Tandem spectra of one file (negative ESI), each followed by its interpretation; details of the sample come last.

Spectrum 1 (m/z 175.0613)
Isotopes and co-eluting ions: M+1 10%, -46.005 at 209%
STRONG [above 30% of base peak]: 175.0609 [precursor]	101.0241 [C4H5O3- loss of C3H6O2]	85.0659 [C5H9O- loss of C2H2O4]	113.0606 [C6H9O2- loss of CH2O3]	115.0400 [C5H7O3- loss of C2H4O2]
MEDIUM [10-30%]: 146.9612
WEAK [below 10%]: 157.0508 [C7H9O4- loss of H2O]	73.0296 [C3H5O2-]	148.1066
Assignment: Ion formula C7H11O5-; adduct and structure open. Eluted at 269 s. Collision energy 30.

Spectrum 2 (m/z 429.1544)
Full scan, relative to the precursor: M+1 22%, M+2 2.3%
STRONG [above 30% of base peak]: 203.0825 [C11H11N2O2-]	429.1537 [precursor]	225.0646 [C11H10N2NaO2-]
MEDIUM [10-30%]: 116.0504 [C8H6N-]
WEAK [below 10%]: 159.0925 [C10H11N2-]	142.0658 [C10H8N-]	74.0245 [C2H4NO2-]	130.0660 [C9H8N-]	72.0089 [C2H2NO2-]	61.9882
Assignment: Ion formula C22H22N4NaO4-; adduct and structure open. Another ion of the same compound would help confirm this. Eluted at 272 s. Collision energy 30.

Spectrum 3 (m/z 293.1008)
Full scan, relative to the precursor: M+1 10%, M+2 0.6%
STRONG [above 30% of base peak]: 100.0039 [C3H2NO3-]	144.0302 [C5H6NO4-]	148.0629 [C6H6N5-]	128.0351 [C5H6NO3-]
MEDIUM [10-30%]: 293.0984 [precursor]	164.0720	130.0871	275.1042
WEAK [below 10%]: 249.0749 [C9H9N6O3- loss of C2H4O]	127.0514 [C5H7N2O2-]
Assignment: Ion formula C11H13N6O4-; adduct and structure open. Eluted at 301 s. Collision energy 30.

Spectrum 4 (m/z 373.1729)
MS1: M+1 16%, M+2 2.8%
STRONG [above 30% of base peak]: 373.1725 [precursor]	115.0511 [C4H7N2O2-]	343.1620 [C14H23N4O6- loss of CH2O]
MEDIUM [10-30%]: 200.1400 [C9H18N3O2-]	74.0246 [C2H4NO2-]
WEAK [below 10%]: 73.0404 [C2H5N2O-]	187.1084 [C8H15N2O3-]	257.1631	181.0979 [C9H13N2O2-]	355.1622 [C15H23N4O6- loss of H2O]
Assignment: Likely formula C15H26N4O7 ([M-H]-, ion C15H25N4O7-). Likely class: Polypeptides. Eluted at 287 s. Collision energy 30.

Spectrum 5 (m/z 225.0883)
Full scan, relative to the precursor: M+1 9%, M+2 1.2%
STRONG [above 30% of base peak]: 225.0879 [precursor]	181.0981 [C9H13N2O2- loss of CO2]	82.0296 [C4H4NO-]
MEDIUM [10-30%]: 104.9280	61.9881	69.1023	165.0667 [C8H9N2O2- loss of C2H4O2]
WEAK [below 10%]: 180.9193	112.0403 [C5H6NO2-]	178.8360
Assignment: Ion formula C10H13N2O4-; adduct and structure open. Likely class: Carboxylic acids and derivatives. Eluted at 183 s. Collision energy 30.

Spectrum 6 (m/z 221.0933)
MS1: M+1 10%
STRONG [above 30% of base peak]: 73.0406 [C2H5N2O-]	221.0932 [precursor]
MEDIUM [10-30%]: 164.0717 [C9H10NO2- loss of C2H3NO]	147.0451 [C9H7O2- loss of C2H6N2O]
WEAK [below 10%]: 177.1031	165.0414	91.0551	186.0421	60.9456	77.1101
Assignment: Glycyl-phenylalanine, NCC(=O)NC(Cc1ccccc1)C(=O)O or a close isomer (C11H14N2O3, [M-H]-). Likely class: Carboxylic acids and derivatives. Eluted at 269 s. Collision energy 30.
Ranked candidates for C11H14N2O3 [M-H]-: 96% Glycyl-phenylalanine, NCC(=O)NC(Cc1ccccc1)C(=O)O; 4% something else

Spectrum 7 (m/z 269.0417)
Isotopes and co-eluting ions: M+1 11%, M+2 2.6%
STRONG [above 30% of base peak]: 61.9883
MEDIUM [10-30%]: 206.0462
WEAK [below 10%]: 162.0565 [C9H8NO2-]	145.0621	87.0751	73.0866
Assignment: Ion formula C10H9N2O7-; adduct and structure open. Eluted at 280 s. Collision energy 30.

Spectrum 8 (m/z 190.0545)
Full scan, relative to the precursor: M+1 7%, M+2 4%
STRONG [above 30% of base peak]: 148.0437 [C5H10NO2S- loss of C2H2O]	142.0507 [C6H8NO3- loss of CH4S]	190.0542 [precursor]	102.9486
MEDIUM [10-30%]: 98.0611 [C5H8NO- loss of C2H4O2S]	84.0454 [C4H6NO-]	146.9383	112.0406 [C5H6NO2- loss of C2H6OS]
WEAK [below 10%]: 143.8652	120.0451
Assignment: [M-H]- of N-acetyl-dl-methionine (C7H13NO3S); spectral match. CSCCC(NC(C)=O)C(=O)O. (Organic acids and derivatives > Carboxylic acids and derivatives). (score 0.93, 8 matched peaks). Eluted at 286 s. Collision energy 30.

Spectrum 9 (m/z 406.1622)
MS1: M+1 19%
STRONG [above 30% of base peak]: 164.0717 [C9H10NO2-]
MEDIUM [10-30%]: 147.0450 [C9H7O2-]
WEAK [below 10%]: 72.0090 [C2H2NO2-]	241.0825	165.0753
Assignment: Formula C19H25N3O7 ([M-H]-), rings plus double bonds: 9. No structure assigned. Eluted at 151 s. Collision energy 30.

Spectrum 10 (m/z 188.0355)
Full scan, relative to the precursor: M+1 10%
STRONG [above 30% of base peak]: 144.0453 [C9H6NO- loss of CO2]
WEAK [below 10%]: 188.0347 [precursor]	145.0490	141.8682	127.0764	159.8789
Assignment: Likely formula C10H7NO3 ([M-H]-, ion C10H6NO3-). Eluted at 292 s. Collision energy 30.
Ranked candidates for C10H7NO3 [M-H]-: 17% Kynurenic acid, O=C(O)c1cc(=O)c2ccccc2[nH]1; 83% something else

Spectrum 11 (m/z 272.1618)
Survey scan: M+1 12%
STRONG [above 30% of base peak]: 272.1613 [precursor]	130.0872 [C6H12NO2-]
MEDIUM [10-30%]: 228.1717 [C11H22N3O2- loss of CO2]	157.1350 [C8H17N2O-]	87.0562 [C3H7N2O-]
WEAK [below 10%]: 204.0852	141.0663 [C6H9N2O2-]	193.0498	116.0714 [C5H10NO2-]	190.1988
Assignment: Likely formula C12H23N3O4 ([M-H]-, ion C12H22N3O4-). Eluted at 273 s. Collision energy 30.
Ranked candidates for C12H23N3O4 [M-H]-: 30% Ala-Ala-Leu, CC(C)CC(NC(=O)C(C)NC(=O)C(C)N)C(=O)O; 20% Ala-Ala-Ile, CCC(C)C(NC(=O)C(C)NC(=O)C(C)N)C(=O)O; 50% something else

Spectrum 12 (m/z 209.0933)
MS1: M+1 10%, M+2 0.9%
STRONG [above 30% of base peak]: 66.0349 [C4H4N-]
MEDIUM [10-30%]: 94.0297 [C5H4NO-]
WEAK [below 10%]: 137.0244 [C7H5O3- loss of C3H8N2]	165.1037	93.0340	62.9075
Assignment: Likely formula C10H14N2O3 ([M-H]-, ion C10H13N2O3-). Likely class: Carboxylic acids and derivatives. Eluted at 287 s. Collision energy 30.
Ranked candidates for C10H14N2O3 [M-H]-: 40% 3-methyl-2-(1H-pyrrole-2-carbonylamino)butanoic acid, CC(C)C(NC(=O)c1ccc[nH]1)C(=O)O; 5% 1-(6-hydroxy-3-pyridyl)-4-(methylamino)butan-1-one, CNCCCC(=O)c1ccc(O)nc1O; 3% CC(C)C(N)C(=O)n1cccc1C(=O)O (in silico); 52% something else

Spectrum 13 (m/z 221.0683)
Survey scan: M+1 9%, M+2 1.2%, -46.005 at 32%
STRONG [above 30% of base peak]: 221.0679 [precursor]	165.0417 [C6H5N4O2- loss of C3H4O]
MEDIUM [10-30%]: 178.0617 [C8H8N3O2- loss of HNCO]	150.0668 [C7H8N3O- loss of C2HNO2]
WEAK [below 10%]: 180.0660 [C7H8N4O2-•]	151.0511 [C7H7N2O2- loss of C2H2N2O]	192.0286 [C7H4N4O3-•]	126.0310 [C4H4N3O2- loss of C5H5NO]	119.0709	114.9384
Assignment: Ion formula C9H9N4O3-; adduct and structure open. Eluted at 279 s. Collision energy 30.

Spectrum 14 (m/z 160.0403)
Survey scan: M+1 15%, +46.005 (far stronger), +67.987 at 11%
STRONG [above 30% of base peak]: 160.0403 [precursor]
WEAK [below 10%]: 132.0455 [C8H6NO- loss of CO]	117.0345 [C8H5O- loss of HNCO]	73.0293	63.0202
Assignment: Likely formula C9H7NO2 ([M-H]-, ion C9H6NO2-). Eluted at 320 s. Collision energy 30.
Ranked candidates for C9H7NO2 [M-H]-: 11% 1,5-isoquinolinediol, O=c1[nH]ccc2c(O)cccc12; 8% 2,8-Quinolinediol, O=c1ccc2cccc(O)c2[nH]1; 7% quinoline-2,6-diol, Oc1ccc2nc(O)ccc2c1; 6% 7-hydroxy-2H-isoquinolin-3-one, O=c1cc2ccc(O)cc2c[nH]1; 5% 7-hydroxy-3-methylideneisoindol-1-one, C=C1NC(=O)c2c(O)cccc21; 63% something else

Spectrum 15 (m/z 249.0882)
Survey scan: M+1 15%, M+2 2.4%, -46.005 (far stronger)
STRONG [above 30% of base peak]: 181.0505 [C9H9O4- loss of C3H4N2]
MEDIUM [10-30%]: 163.0399 [C9H7O3- loss of C3H6N2O]
WEAK [below 10%]: 135.0453 [C8H7O2-]	203.0832 [C11H11N2O2- loss of CH2O2]	161.0642	119.0505 [C8H7O-]	241.1759	74.0979	95.9719
Assignment: Ion formula C12H13N2O4-; adduct and structure open. Eluted at 272 s. Collision energy 30.

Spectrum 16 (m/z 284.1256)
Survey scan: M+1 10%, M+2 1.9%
STRONG [above 30% of base peak]: 210.0769 [C10H12NO4- loss of C2H6N2O]	284.1249 [precursor]	155.0461 [C6H7N2O3-]	109.0168 [C5H3NO2-•]	73.0407 [C2H5N2O-]
MEDIUM [10-30%]: 130.0871 [C6H12NO2-]	166.0872 [C9H12NO2-]	137.0354 [C6H5N2O2-]
WEAK [below 10%]: 170.0574 [C6H8N3O3-]	111.0199
Assignment: Ion formula probably C12H18N3O5-. Eluted at 308 s. Collision energy 30.

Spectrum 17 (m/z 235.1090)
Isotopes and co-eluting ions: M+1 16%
STRONG [above 30% of base peak]: 235.1088 [precursor]	87.0563 [C3H7N2O-]
MEDIUM [10-30%]: 147.0450 [C9H7O2- loss of C3H8N2O]	69.0046
WEAK [below 10%]: 164.0720 [C9H10NO2- loss of C3H5NO]	103.9202	191.1190 [C11H15N2O- loss of CO2]	91.0554 [C7H7-]	182.8467	78.0953
Assignment: Ala-phe, C12H16N2O3, [M-H]-, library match (level 2). SMILES CC(N)C(=O)NC(Cc1ccccc1)C(=O)O. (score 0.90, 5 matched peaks). Eluted at 276 s. Collision energy 30.

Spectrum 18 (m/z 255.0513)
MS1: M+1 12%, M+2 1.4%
STRONG [above 30% of base peak]: 165.0555 [C9H9O3- loss of C2H2O4]	255.0508 [precursor]	72.9930 [C2HO3-]	179.0349 [C9H7O4- loss of C2H4O3]
MEDIUM [10-30%]: 193.0504 [C10H9O4- loss of CH2O3]	149.0607 [C9H9O2-]	107.0500 [C7H7O-]	187.1091
WEAK [below 10%]: 219.8460	93.0347 [C6H5O-]
Assignment: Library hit: Piscidic Acid; C11H12O7; [M-H]-; C(=O)(O)C(O)C(O)(Cc1ccc(O)cc1)C(=O)O. (Phenylpropanoic acids). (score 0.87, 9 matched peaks). Eluted at 214 s. Collision energy 30.

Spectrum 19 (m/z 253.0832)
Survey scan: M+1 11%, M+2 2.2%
STRONG [above 30% of base peak]: 94.0297 [C5H4NO-]	209.0930 [C10H13N2O3- loss of CO2]
WEAK [below 10%]: 114.0558 [C5H8NO2-]	253.0835 [precursor]	61.9883	103.9201	95.0330
Assignment: Likely formula C11H14N2O5 ([M-H]-, ion C11H13N2O5-). Likely class: Carboxylic acids and derivatives. Eluted at 280 s. Collision energy 30.

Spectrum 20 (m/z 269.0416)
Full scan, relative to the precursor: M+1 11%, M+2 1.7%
STRONG [above 30% of base peak]: 61.9883
MEDIUM [10-30%]: 206.0458
WEAK [below 10%]: 162.0559 [C9H8NO2-]
Assignment: Ion formula C10H9N2O7-; adduct and structure open. Eluted at 311 s. Collision energy 30.

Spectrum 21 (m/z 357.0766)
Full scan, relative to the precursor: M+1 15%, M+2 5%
STRONG [above 30% of base peak]: 357.0762 [precursor]
MEDIUM [10-30%]: 79.9574	277.1194 [C14H17N2O4- loss of SO3]
WEAK [below 10%]: 233.1293 [C13H17N2O2-]	214.0181 [C8H8NO4S-]	114.0558 [C5H8NO2-]	260.0231 [C9H10NO6S- loss of C5H7NO]	171.0777 [C7H11N2O3-]	107.0502 [C7H7O-]	313.0869 [C13H17N2O5S- loss of CO2]
Assignment: Likely formula C14H18N2O7S ([M-H]-, ion C14H17N2O7S-). Likely class: Carboxylic acids and derivatives. Eluted at 236 s. Collision energy 30.
Ranked candidates for C14H18N2O7S [M-H]-: 19% NC(Cc1ccc(OS(=O)(=O)O)cc1)C(=O)N1CCCC1C(=O)O (in silico); 81% something else

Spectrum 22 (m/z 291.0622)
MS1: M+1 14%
STRONG [above 30% of base peak]: 206.0458 [C10H8NO4- loss of C3H3NO2]	162.0559 [C9H8NO2-]
MEDIUM [10-30%]: 211.0611
WEAK [below 10%]: 160.0402 [C9H6NO2-]	61.9883	84.0090 [C3H2NO2-]	207.0495	188.0355 [C10H6NO3-]	70.0636	258.9557
Assignment: Ion C13H11N2O6-; neutral C13H12N2O6, RDBE 9; structure open. Eluted at 319 s. Collision energy 30.

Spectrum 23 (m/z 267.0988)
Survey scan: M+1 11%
STRONG [above 30% of base peak]: 94.0297 [C5H4NO-]	223.1089 [C11H15N2O3- loss of CO2]	145.0619 [C5H9N2O3-]
MEDIUM [10-30%]: 267.0989 [precursor]
WEAK [below 10%]: 128.0718 [C6H10NO2-]	127.0509 [C5H7N2O2-]	223.1306	80.9483	237.2847	146.8983
Assignment: Likely formula C12H16N2O5 ([M-H]-, ion C12H15N2O5-). Likely class: Carboxylic acids and derivatives. Eluted at 321 s. Collision energy 30.
Ranked candidates for C12H16N2O5 [M-H]-: 18% NC(CCCCn1cc(C(=O)O)ccc1=O)C(=O)O; 15% NC(CCCCn1c(C=O)ccc1C(=O)O)C(=O)O (in silico); 67% something else

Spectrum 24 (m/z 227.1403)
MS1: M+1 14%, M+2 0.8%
STRONG [above 30% of base peak]: 227.1402 [precursor]
MEDIUM [10-30%]: 113.0356 [C4H5N2O2-]	183.1137 [C9H15N2O2- loss of C2H4O]	183.1497 [C10H19N2O- loss of CO2]	140.0717 [C7H10NO2- loss of C4H9NO]
WEAK [below 10%]: 210.0768	109.0169 [C5H3NO2-•]	114.0557 [C5H8NO2-]	130.0873 [C6H12NO2- loss of C5H7NO]	112.0768 [C6H10NO-]
Assignment: Likely formula C11H20N2O3 ([M-H]-, ion C11H19N2O3-). Likely class: Carboxylic acids and derivatives. Eluted at 225 s. Collision energy 30.
Ranked candidates for C11H20N2O3 [M-H]-: 23% Leucylproline, CC(C)CC(N)C(=O)N1CCCC1C(=O)O; 8% H-Ile-Pro-OH, CCC(C)C(N)C(=O)N1CCCC1C(=O)O; 69% something else

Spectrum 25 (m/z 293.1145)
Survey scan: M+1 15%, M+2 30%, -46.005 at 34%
STRONG [above 30% of base peak]: 164.0716 [C9H10NO2-]	275.1035 [C14H15N2O4- loss of H2O]	293.1152 [precursor]	127.0510 [C5H7N2O2-]
MEDIUM [10-30%]: 147.0447 [C9H7O2-]	128.0351 [C5H6NO3-]	101.0718 [C4H9N2O-]
WEAK [below 10%]: 91.0552 [C7H7-]	109.0406 [C5H5N2O-]	205.1351 [C12H17N2O- loss of C2O4]
Assignment: Ion formula C14H17N2O5-; adduct and structure open. Likely class: Carboxylic acids and derivatives. Eluted at 285 s. Collision energy 30.

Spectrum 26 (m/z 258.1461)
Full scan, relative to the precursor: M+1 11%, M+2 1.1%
STRONG [above 30% of base peak]: 258.1458 [precursor]	130.0872 [C6H12NO2-]
MEDIUM [10-30%]: 197.1297 [C10H17N2O2- loss of CH3NO2]	241.1192 [C11H17N2O4- loss of NH3]
WEAK [below 10%]: 196.1456 [C10H18N3O- loss of CH2O3]	143.1187 [C7H15N2O-]	70.0297 [C3H4NO-]	128.0352 [C5H6NO3-]	171.1499 [C9H19N2O- loss of C2HNO3]	214.1563
Assignment: Likely formula C11H21N3O4 ([M-H]-, ion C11H20N3O4-). Likely class: Carboxylic acids and derivatives. Eluted at 205 s. Collision energy 30.

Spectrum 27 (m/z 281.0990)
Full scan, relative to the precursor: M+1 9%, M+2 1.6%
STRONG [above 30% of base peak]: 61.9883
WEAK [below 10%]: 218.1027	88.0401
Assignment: Ion formula C9H17N2O8-; adduct and structure open. Eluted at 202 s. Collision energy 30.

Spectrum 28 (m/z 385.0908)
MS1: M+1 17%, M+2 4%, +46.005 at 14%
STRONG [above 30% of base peak]: 181.0506 [C9H9O4-]	385.0902 [precursor]
MEDIUM [10-30%]: 163.0401 [C9H7O3-]	135.0450 [C8H7O2-]
WEAK [below 10%]: 119.0501 [C8H7O-]	203.0326 [C9H8NaO4-]	72.9928	182.0538
Assignment: Ion formula C18H18NaO8-; adduct and structure open. Another ion of the same compound would help confirm this. Eluted at 274 s. Collision energy 30.

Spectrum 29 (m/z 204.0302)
STRONG [above 30% of base peak]: 160.0402 [C9H6NO2- loss of CO2]	117.0538
MEDIUM [10-30%]: 116.0504 [C8H6N- loss of C2O4]	204.0303 [precursor]	74.0247	143.0697	160.0959	72.0090 [C2H2NO2-]
WEAK [below 10%]: 161.0436	73.0123
Assignment: Likely formula C10H7NO4 ([M-H]-, ion C10H6NO4-). Eluted at 269 s. Collision energy 30.
Ranked candidates for C10H7NO4 [M-H]-: 6% xanthurenic acid, O=C(O)c1cc(O)c2cccc(O)c2n1; 5% 1H-indole-2,7-dicarboxylic acid, O=C(O)c1cc2cccc(C(=O)O)c2[nH]1; 89% something else

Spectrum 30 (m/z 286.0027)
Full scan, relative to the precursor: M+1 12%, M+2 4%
STRONG [above 30% of base peak]: 286.0025 [precursor]	206.0457 [C10H8NO4- loss of SO3]	162.0558 [C9H8NO2-]
MEDIUM [10-30%]: 160.0404 [C9H6NO2-]
WEAK [below 10%]: 116.0714	188.0352 [C10H6NO3- loss of H2O4S]	203.0806	98.9822	98.9625
Assignment: Likely formula C10H9NO7S ([M-H]-, ion C10H8NO7S-). Eluted at 270 s. Collision energy 30.

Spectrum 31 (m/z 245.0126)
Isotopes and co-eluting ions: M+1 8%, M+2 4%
STRONG [above 30% of base peak]: 245.0123 [precursor]	165.0555 [C9H9O3- loss of SO3]
MEDIUM [10-30%]: 79.9573
WEAK [below 10%]: 59.0138 [C2H3O2-]	121.0654 [C8H9O-]	80.9649 [HO3S-]	93.0341 [C6H5O-]	119.0500
Assignment: Likely formula C9H10O6S ([M-H]-, ion C9H9O6S-). Eluted at 309 s. Collision energy 30.
Ranked candidates for C9H10O6S [M-H]-: 13% 2-[4-(sulfooxy)phenyl]propanoic acid, CC(C(=O)O)c1ccc(OS(=O)(=O)O)cc1; 12% 3-[4-(sulfooxy)phenyl]propanoic acid, O=C(O)CCc1ccc(OS(=O)(=O)O)cc1; 11% 3-(3-Hydroxyphenyl)propionic acid sulfate, O=C(O)CCc1cccc(OS(=O)(=O)O)c1; 64% something else

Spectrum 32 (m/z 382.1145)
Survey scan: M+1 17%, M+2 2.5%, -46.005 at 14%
STRONG [above 30% of base peak]: 174.0558 [C10H8NO2-]
MEDIUM [10-30%]: 130.0662 [C9H8N-]	336.1097 [C16H18NO7- loss of CH2O2]
WEAK [below 10%]: 154.0620	175.0596	179.0566	156.0453	77.9703	219.8210	61.9883
Assignment: Ion formula C17H20NO9-; adduct and structure open. Likely class: Indoles and derivatives. Eluted at 303 s. Collision energy 30.

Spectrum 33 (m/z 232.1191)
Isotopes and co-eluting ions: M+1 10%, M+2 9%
STRONG [above 30% of base peak]: 102.0559 [C4H8NO2-]	88.0404 [C3H6NO2-]	232.1191 [precursor]	146.0823 [C6H12NO3- loss of C4H6O2]
MEDIUM [10-30%]: 160.0981 [C7H14NO3- loss of C3H4O2]	69.0304
WEAK [below 10%]: 187.9423	71.0501 [C4H7O-]	99.9256	85.0659 [C5H9O-]
Assignment: Likely formula C10H19NO5 ([M-H]-, ion C10H18NO5-). Eluted at 283 s. Collision energy 30.
Ranked candidates for C10H19NO5 [M-H]-: 45% CC(O)C(C)(C)C(O)C(=O)NCCC(=O)O; 4% CC(C)(CCO)C(O)C(=O)NCCC(=O)O; 3% COCC(C)(C)C(O)C(=O)NCCC(=O)O; 48% something else

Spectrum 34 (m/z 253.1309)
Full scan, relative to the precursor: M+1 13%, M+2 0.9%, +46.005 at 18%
STRONG [above 30% of base peak]: 210.1247 [C10H16N3O2- loss of HNCO]
WEAK [below 10%]: 253.1297 [precursor]	103.9201	141.0664	211.1290
Assignment: Likely formula C11H18N4O3 ([M-H]-, ion C11H17N4O3-). Eluted at 167 s. Collision energy 30.
Ranked candidates for C11H18N4O3 [M-H]-: 7% NC(=O)CN1CCC(NC(=O)C2CCCN2)C1=O; 3% NC(=O)NCCCC1NC(=O)C2CCCN2C1=O (in silico); 90% something else

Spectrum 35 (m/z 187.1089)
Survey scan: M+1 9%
STRONG [above 30% of base peak]: 187.1087 [precursor]	143.1188 [C7H15N2O- loss of CO2]	130.0871 [C6H12NO2- loss of C2H3NO]
MEDIUM [10-30%]: 73.0407 [C2H5N2O-]	141.8681	159.8782
WEAK [below 10%]: 61.9881	144.1223	115.9209	99.9257
Assignment: Level 2: Gly-Leu | C8H16N2O3 | [M-H]- | CC(C)CC(N=C(O)CN)C(=O)O The isomer Gly-Ile (CCC(C)C(NC(=O)CN)C(=O)O) fits about as well. Compound class: Organic acids and derivatives / Carboxylic acids and derivatives. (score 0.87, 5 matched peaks). Eluted at 186 s. Collision energy 30.

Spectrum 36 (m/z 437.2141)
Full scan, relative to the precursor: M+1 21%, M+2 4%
STRONG [above 30% of base peak]: 218.1034 [C9H16NO5-]	88.0404 [C3H6NO2-]
MEDIUM [10-30%]: 146.0823 [C6H12NO3-]
WEAK [below 10%]: 252.0691	169.8570	127.1408	217.8187
Assignment: Ion formula C18H33N2O10-; adduct and structure open. Likely class: Organooxygen compounds. Eluted at 204 s. Collision energy 30.

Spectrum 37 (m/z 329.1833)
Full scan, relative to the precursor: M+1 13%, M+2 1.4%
STRONG [above 30% of base peak]: 329.1829 [precursor]	88.0403 [C3H6NO2-]
MEDIUM [10-30%]: 196.1451 [C10H18N3O-]
WEAK [below 10%]: 157.1344 [C8H17N2O-]	140.0714 [C7H10NO2-]	240.1346 [C11H18N3O3- loss of C3H7NO2]	201.1241 [C9H17N2O3-]	214.1554	312.1546
Assignment: Likely formula C14H26N4O5 ([M-H]-, ion C14H25N4O5-). Eluted at 211 s. Collision energy 30.
Ranked candidates for C14H26N4O5 [M-H]-: 26% Gln-Leu-Ala, CC(C)CC(NC(=O)C(N)CCC(N)=O)C(=O)NC(C)C(=O)O; 18% Gln-Ile-Ala, CCC(C)C(NC(=O)C(N)CCC(N)=O)C(=O)NC(C)C(=O)O; 56% something else

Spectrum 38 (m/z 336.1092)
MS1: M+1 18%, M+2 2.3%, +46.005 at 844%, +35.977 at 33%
STRONG [above 30% of base peak]: 174.0559 [C10H8NO2-]
MEDIUM [10-30%]: 130.0661 [C9H8N-]
WEAK [below 10%]: 301.0833	318.1092	175.0597	146.0611	156.0454	179.0563
Assignment: Ion formula C16H18NO7-; adduct and structure open. Likely class: Indoles and derivatives. May be an in-source fragment of scan 32. Eluted at 300 s. Collision energy 30.

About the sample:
Mass spectrometer: Thermo Scientific Q Exactive Plus
